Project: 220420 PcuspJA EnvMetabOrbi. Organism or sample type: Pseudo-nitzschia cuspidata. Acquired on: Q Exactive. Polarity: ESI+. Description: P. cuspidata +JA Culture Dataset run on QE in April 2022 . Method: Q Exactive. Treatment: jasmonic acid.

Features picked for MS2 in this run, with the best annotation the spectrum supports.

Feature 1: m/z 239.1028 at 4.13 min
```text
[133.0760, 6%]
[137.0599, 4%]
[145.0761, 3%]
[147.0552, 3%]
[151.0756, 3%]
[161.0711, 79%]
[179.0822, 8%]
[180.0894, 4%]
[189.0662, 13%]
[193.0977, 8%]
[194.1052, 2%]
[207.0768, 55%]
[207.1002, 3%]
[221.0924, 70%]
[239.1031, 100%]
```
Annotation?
Likely formula C11H14N2O4 ([M+H]+, ion C11H15N2O4+). (p = 0.99).
Possible structures for C11H14N2O4 [M+H]+ (probability): 3-[5-(3-methoxy-3-oxopropyl)pyrazin-2-yl]propanoic acid, COC(=O)CCc1cnc(CCC(=O)O)cn1, p=0.18; none of these, p=0.82
Peak formulas, by exact mass: 133.0760 C8H9N2+ (C3H6O4 lost); 137.0599 C8H9O2+ (C3H6N2O2 lost); 147.0552 C8H7N2O+ (C3H8O3 lost); 151.0756 C9H11O2+ (C2H4N2O2 lost); 161.0711 C9H9N2O+ (C2H6O3 lost); 179.0822 C9H11N2O2+ (C2H4O2 lost); 189.0662 C10H9N2O2+ (CH6O2 lost); 193.0977 C10H13N2O2+ (CH2O2 lost); 207.0768 C10H11N2O3+ (CH4O lost); 221.0924 C11H13N2O3+ (H2O lost); 239.1031 C11H15N2O4+ precursor

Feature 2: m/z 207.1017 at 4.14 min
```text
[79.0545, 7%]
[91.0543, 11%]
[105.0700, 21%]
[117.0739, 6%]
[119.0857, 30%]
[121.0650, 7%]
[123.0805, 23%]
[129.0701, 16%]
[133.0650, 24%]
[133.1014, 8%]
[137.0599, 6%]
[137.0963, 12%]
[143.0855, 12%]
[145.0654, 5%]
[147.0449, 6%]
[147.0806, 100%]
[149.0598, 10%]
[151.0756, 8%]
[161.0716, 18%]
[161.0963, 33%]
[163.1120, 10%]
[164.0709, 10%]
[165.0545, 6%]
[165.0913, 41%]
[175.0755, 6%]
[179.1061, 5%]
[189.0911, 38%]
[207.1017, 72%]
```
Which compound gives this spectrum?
Composition C12H15O3+; not identified further. (p = 1.00).
Peak formulas, by exact mass: 79.0545 C6H7+ (C6H8O3 lost); 91.0543 C7H7+ (C5H8O3 lost); 105.0700 C8H9+ (C4H6O3 lost); 119.0857 C9H11+ (C3H4O3 lost); 121.0650 C8H9O+ (C4H6O2 lost); 129.0701 C10H9+ (C2H6O3 lost); 133.0650 C9H9O+ (C3H6O2 lost); 137.0599 C8H9O2+ (C4H6O lost); 137.0963 C9H13O+ (C3H2O2 lost); 143.0855 C11H11+ (CH2O2 + H2O lost); 145.0654 C10H9O+ (C2H6O2 lost); 147.0449 C9H7O2+ (C3H8O lost); 147.0806 C10H11O+ (C2H4O2 lost); 149.0598 C9H9O2+ (C3H6O lost); 151.0756 C9H11O2+ (C3H4O lost); 161.0963 C11H13O+ (CH2O2 lost); 163.1120 C11H15O+ (CO2 lost); 165.0545 C9H9O3+ (C3H6 lost); 165.0913 C10H13O2+ (C2H2O lost); 175.0755 C11H11O2+ (CH4O lost); 179.1061 C11H15O2+ (CO lost); 189.0911 C12H13O2+ (H2O lost); 207.1017 C12H15O3+ precursor

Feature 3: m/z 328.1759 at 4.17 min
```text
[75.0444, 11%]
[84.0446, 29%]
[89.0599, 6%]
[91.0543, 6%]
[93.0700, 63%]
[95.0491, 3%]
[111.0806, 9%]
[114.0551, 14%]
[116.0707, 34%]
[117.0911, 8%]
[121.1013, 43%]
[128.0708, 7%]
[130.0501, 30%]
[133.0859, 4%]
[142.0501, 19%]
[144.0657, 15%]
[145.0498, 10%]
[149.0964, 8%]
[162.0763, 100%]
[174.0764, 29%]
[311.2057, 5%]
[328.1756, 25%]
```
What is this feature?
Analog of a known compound (CC(=CCNC(CCC(=O)O)C(=O)O)CCC=C(C)C(=O)O); mass difference +14.0157, +CH2. So [M+H]+ of C16H25NO6. Reads as one more CH2 (methylated form or homolog). The formula is firmer than the structure.
Peak formulas, by exact mass: 75.0444 C3H7O2+; 84.0446 C4H6NO+; 89.0599 C4H9O2+; 91.0543 C7H7+; 93.0700 C7H9+; 95.0491 C6H7O+; 111.0806 C7H11O+; 116.0707 C5H10NO2+; 130.0501 C5H8NO3+ (C11H18O3 lost); 144.0657 C6H10NO3+ (C10H16O3 lost); 149.0964 C10H13O+ (C6H13NO5 lost); 162.0763 C6H12NO4+ (C10H14O2 lost); 328.1756 C16H26NO6+ precursor

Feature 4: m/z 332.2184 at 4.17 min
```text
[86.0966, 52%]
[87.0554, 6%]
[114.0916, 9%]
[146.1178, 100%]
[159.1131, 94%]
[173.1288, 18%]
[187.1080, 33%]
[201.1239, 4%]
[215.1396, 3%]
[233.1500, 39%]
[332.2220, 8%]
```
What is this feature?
Likely formula C15H29N3O5 ([M+H]+, ion C15H30N3O5+). (p = 0.98).
Peak formulas, by exact mass: 86.0966 C5H12N+; 87.0554 C3H7N2O+; 114.0916 C6H12NO+; 146.1178 C7H16NO2+ (C8H14N2O3 lost); 159.1131 C7H15N2O2+ (C8H15NO3 lost); 173.1288 C8H17N2O2+ (C7H13NO3 lost); 187.1080 C8H15N2O3+ (C7H15NO2 lost); 201.1239 C9H17N2O3+ (C6H13NO2 lost); 233.1500 C10H21N2O4+ (C5H9NO lost); 332.2220 C15H30N3O5+ precursor

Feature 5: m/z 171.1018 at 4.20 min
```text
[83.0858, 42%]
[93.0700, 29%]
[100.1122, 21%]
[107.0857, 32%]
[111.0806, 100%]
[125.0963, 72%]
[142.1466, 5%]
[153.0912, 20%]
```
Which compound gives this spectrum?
Composition C9H15O3+; not identified further. Class: Lactones. May be an in-source fragment. (p = 1.00).
Peak formulas, by exact mass: 83.0858 C6H11+ (C3H4O3 lost); 93.0700 C7H9+ (C2H6O3 lost); 107.0857 C8H11+ (CH2O2 + H2O lost); 111.0806 C7H11O+ (C2H4O2 lost); 125.0963 C8H13O+ (CH2O2 lost); 153.0912 C9H13O2+ (H2O lost)

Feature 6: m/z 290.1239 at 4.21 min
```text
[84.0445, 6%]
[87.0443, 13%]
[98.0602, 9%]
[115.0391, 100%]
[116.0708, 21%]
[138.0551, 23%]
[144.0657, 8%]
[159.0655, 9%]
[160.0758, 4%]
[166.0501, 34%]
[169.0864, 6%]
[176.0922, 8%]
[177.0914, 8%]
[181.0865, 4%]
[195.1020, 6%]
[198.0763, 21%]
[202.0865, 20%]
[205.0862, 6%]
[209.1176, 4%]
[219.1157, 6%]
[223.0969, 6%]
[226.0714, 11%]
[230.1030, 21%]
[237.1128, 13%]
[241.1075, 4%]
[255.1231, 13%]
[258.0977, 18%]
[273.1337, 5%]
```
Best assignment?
Likely formula C12H19NO7 ([M+H]+, ion C12H20NO7+). Class: Carboxylic acids and derivatives. (p = 0.96).
Possible structures for C12H19NO7 [M+H]+ (probability): COC(=O)CCC(=O)NC(CCC(=O)OC)C(=O)OC, p=0.11; none of these, p=0.89
Peak formulas, by exact mass: 84.0445 C4H6NO+; 87.0443 C4H7O2+; 98.0602 C5H8NO+ (C7H12O6 lost); 115.0391 C5H7O3+ (C7H13NO4 lost); 116.0708 C5H10NO2+ (C7H10O5 lost); 138.0551 C7H8NO2+ (C5H12O5 lost); 144.0657 C6H10NO3+ (C6H10O4 lost); 159.0655 C7H11O4+ (C5H9NO3 lost); 160.0758 C10H10NO+ (C2H10O6 lost); 169.0864 C9H13O3+ (C3H7NO4 lost); 176.0922 C7H14NO4+ (C5H6O3 lost); 177.0914 C11H13O2+ (CH7NO5 lost); 181.0865 C10H13O3+ (C2H7NO4 lost); 195.1020 C11H15O3+ (CH5NO4 lost); 198.0763 C9H12NO4+ (C3H8O3 lost); 226.0714 C10H12NO5+ (C2H8O2 lost); 230.1030 C10H16NO5+ (C2H4O2 lost); 258.0977 C11H16NO6+ (CH4O lost)

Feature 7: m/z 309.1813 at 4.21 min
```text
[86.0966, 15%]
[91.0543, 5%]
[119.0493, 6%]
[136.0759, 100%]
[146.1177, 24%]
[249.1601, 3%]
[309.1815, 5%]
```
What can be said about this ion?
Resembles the [M+H]+ spectrum of H-Tyr-Leu-OH (CC(C)CC(NC(=O)C(N)Cc1ccc(O)cc1)C(=O)O, m/z 295.1652); the precursor differs by +CH2. That gives C16H24N2O4 ([M+H]+). Most simply one more CH2 (methylated form or homolog), position undetermined. Treat the relationship as a lead only.
Peak formulas, by exact mass: 86.0966 C5H12N+; 91.0543 C7H7+; 119.0493 C8H7O+ (C8H18N2O3 lost); 136.0759 C8H10NO+ (C8H15NO3 lost); 146.1177 C7H16NO2+ (C9H9NO2 lost); 249.1601 C14H21N2O2+ (C2H4O2 lost); 309.1815 C16H25N2O4+ precursor

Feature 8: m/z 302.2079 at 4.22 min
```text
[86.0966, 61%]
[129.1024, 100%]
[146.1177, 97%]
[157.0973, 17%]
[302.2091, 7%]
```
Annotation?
Likely formula C14H27N3O4 ([M+H]+, ion C14H28N3O4+). (p = 0.99).
Peak formulas, by exact mass: 86.0966 C5H12N+; 129.1024 C6H13N2O+ (C8H15NO3 lost); 146.1177 C7H16NO2+ (C7H12N2O2 lost); 157.0973 C7H13N2O2+ (C7H15NO2 lost); 302.2091 C14H28N3O4+ precursor
